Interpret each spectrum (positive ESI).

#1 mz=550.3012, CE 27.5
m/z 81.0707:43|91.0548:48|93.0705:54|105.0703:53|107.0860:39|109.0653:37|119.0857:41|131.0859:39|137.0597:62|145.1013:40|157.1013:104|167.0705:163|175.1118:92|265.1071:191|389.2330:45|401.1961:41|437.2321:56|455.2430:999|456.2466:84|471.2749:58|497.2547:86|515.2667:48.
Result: Ion formula C29H44NO9+; adduct and structure open.
Peak assignments: 497.2547 C29H37O7+ loss of 2 H2O + NH3; 471.2749 C28H39O6+ loss of CH5NO3; 455.2430 C27H35O6+ loss of C2H9NO3; 437.2321 C27H33O5+; 401.1961 C23H29O6+; 389.2330 C23H33O5+; 265.1071 C14H17O5+; 175.1118 C12H15O+; 167.0705 C9H11O3+; 157.1013 C12H13+; 145.1013 C11H13+; 137.0597 C8H9O2+; 119.0857 C9H11+; 105.0703 C8H9+; 93.0705 C7H9+; 91.0548 C7H7+; 81.0707 C6H9+

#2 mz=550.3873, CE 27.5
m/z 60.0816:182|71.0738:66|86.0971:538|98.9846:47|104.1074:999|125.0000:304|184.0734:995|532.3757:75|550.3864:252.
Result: Lipid: LPC 20:1 (C28H56NO7P, [M+H]+).
Peak assignments: 550.3864 precursor; 532.3757 C28H55NO6P+ loss of H2O; 184.0734 C5H15NO4P+; 125.0000 C2H6O4P+; 104.1074 C5H14NO+; 98.9846 H4O4P+; 86.0971 C5H12N+; 60.0816 C3H10N+

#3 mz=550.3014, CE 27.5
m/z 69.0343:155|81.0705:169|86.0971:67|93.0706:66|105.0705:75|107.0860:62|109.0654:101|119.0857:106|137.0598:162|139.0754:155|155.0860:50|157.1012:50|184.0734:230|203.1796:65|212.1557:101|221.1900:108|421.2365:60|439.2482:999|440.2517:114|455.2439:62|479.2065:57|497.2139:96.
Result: Ion C29H44NO9+, likely [M+NH4]+ of C29H40O9; structure open.
Peak assignments: 455.2439 C27H35O6+ loss of C2H9NO3; 439.2482 C27H35O5+; 221.1900 C15H25O+; 212.1557 C16H20+•; 203.1796 C15H23+; 184.0734 C9H12O4+•; 157.1012 C12H13+; 155.0860 C12H11+; 139.0754 C8H11O2+; 137.0598 C8H9O2+; 119.0857 C9H11+; 109.0654 C7H9O+; 107.0860 C8H11+; 105.0705 C8H9+; 93.0706 C7H9+; 81.0705 C6H9+; 69.0343 C4H5O+

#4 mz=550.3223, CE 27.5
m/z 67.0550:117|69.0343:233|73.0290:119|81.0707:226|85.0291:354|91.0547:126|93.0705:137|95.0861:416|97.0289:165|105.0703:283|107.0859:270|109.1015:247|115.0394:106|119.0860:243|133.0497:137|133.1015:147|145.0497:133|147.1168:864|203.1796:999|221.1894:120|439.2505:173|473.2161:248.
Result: Ion C26H48NO11+, likely [M+NH4]+ of C26H44O11; structure open.
Peak assignments: 221.1894 C15H25O+; 203.1796 C15H23+; 147.1168 C11H15+; 145.0497 C6H9O4+; 133.1015 C10H13+; 133.0497 C5H9O4+; 119.0860 C9H11+; 115.0394 C5H7O3+; 109.1015 C8H13+; 107.0859 C8H11+; 105.0703 C8H9+; 97.0289 C5H5O2+; 95.0861 C7H11+; 93.0705 C7H9+; 91.0547 C7H7+; 85.0291 C4H5O2+; 81.0707 C6H9+; 73.0290 C3H5O2+; 69.0343 C4H5O+; 67.0550 C5H7+

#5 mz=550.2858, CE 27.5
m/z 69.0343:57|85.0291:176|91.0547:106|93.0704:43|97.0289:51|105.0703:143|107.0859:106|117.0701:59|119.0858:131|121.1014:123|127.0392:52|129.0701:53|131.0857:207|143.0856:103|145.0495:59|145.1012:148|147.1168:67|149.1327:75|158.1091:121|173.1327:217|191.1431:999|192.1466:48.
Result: Level 3: related to the [M+NH4]+ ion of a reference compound, CC(C=CC1(O)C(C)CC(=O)CC1(C)C)OC1OC(COC2OCC(O)C(O)C2O)C(O)C(O)C1O, with +C (+12.0000 Da). (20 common, 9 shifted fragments) Formula C25H40O12, [M+NH4]+. Treat the relationship as a lead only.
Peak assignments: 191.1431 C13H19O+; 173.1327 C13H17+; 158.1091 C12H14+•; 149.1327 C11H17+; 147.1168 C11H15+; 145.1012 C11H13+; 145.0495 C6H9O4+; 143.0856 C11H11+; 131.0857 C10H11+; 129.0701 C10H9+; 127.0392 C6H7O3+; 121.1014 C9H13+; 119.0858 C9H11+; 117.0701 C9H9+; 107.0859 C8H11+; 105.0703 C8H9+; 97.0289 C5H5O2+; 93.0704 C7H9+; 91.0547 C7H7+; 85.0291 C4H5O2+; 69.0343 C4H5O+

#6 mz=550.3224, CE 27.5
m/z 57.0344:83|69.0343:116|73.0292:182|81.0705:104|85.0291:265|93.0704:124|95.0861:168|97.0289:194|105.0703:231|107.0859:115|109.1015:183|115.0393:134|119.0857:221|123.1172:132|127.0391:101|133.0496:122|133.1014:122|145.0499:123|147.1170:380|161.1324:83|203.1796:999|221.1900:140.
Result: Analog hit: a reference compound | CC(O)C=CC1C(C)CC(OC2OC(COC3OCC(O)(CO)C3O)C(O)C(O)C2O)CC1(C)C | [M+NH4]+ | delta +26.0157 | +C2H2. 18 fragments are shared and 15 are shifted. That gives C26H44O11 ([M+NH4]+). Most simply C2H2 more (two carbons and a double bond), position undetermined. Treat the relationship as a lead only.
Peak assignments: 221.1900 C15H25O+; 203.1796 C15H23+; 161.1324 C12H17+; 147.1170 C11H15+; 145.0499 C6H9O4+; 133.1014 C10H13+; 133.0496 C5H9O4+; 127.0391 C6H7O3+; 123.1172 C9H15+; 119.0857 C9H11+; 115.0393 C5H7O3+; 109.1015 C8H13+; 107.0859 C8H11+; 105.0703 C8H9+; 97.0289 C5H5O2+; 95.0861 C7H11+; 93.0704 C7H9+; 85.0291 C4H5O2+; 81.0705 C6H9+; 69.0343 C4H5O+; 57.0344 C3H5O+

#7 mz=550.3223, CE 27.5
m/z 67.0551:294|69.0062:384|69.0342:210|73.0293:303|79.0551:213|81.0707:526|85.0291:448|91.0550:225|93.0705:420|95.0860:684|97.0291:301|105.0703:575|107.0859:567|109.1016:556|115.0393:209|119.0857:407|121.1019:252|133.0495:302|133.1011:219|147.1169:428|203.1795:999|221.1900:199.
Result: Ion C26H48NO11+, likely [M+NH4]+ of C26H44O11; structure open. Likely class: Prenol lipids.
Peak assignments: 221.1900 C15H25O+; 203.1795 C15H23+; 147.1169 C11H15+; 133.1011 C10H13+; 133.0495 C5H9O4+; 121.1019 C9H13+; 119.0857 C9H11+; 115.0393 C5H7O3+; 109.1016 C8H13+; 107.0859 C8H11+; 105.0703 C8H9+; 97.0291 C5H5O2+; 95.0860 C7H11+; 93.0705 C7H9+; 91.0550 C7H7+; 85.0291 C4H5O2+; 81.0707 C6H9+; 79.0551 C6H7+; 73.0293 C3H5O2+; 69.0342 C4H5O+; 67.0551 C5H7+

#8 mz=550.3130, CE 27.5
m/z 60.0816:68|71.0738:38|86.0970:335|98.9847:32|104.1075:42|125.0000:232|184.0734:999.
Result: Ion formula C26H49NO9P+; adduct and structure open.
Peak assignments: 184.0734 C5H15NO4P+; 125.0000 C2H6O4P+; 104.1075 C5H14NO+; 86.0970 C5H12N+; 60.0816 C3H10N+

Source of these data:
Study organism: Schisandra chinensis
MS platform: Q Exactive
Dataset: Reference metabolome of Schisandra chinensis, several tissues, redundant spectra removed
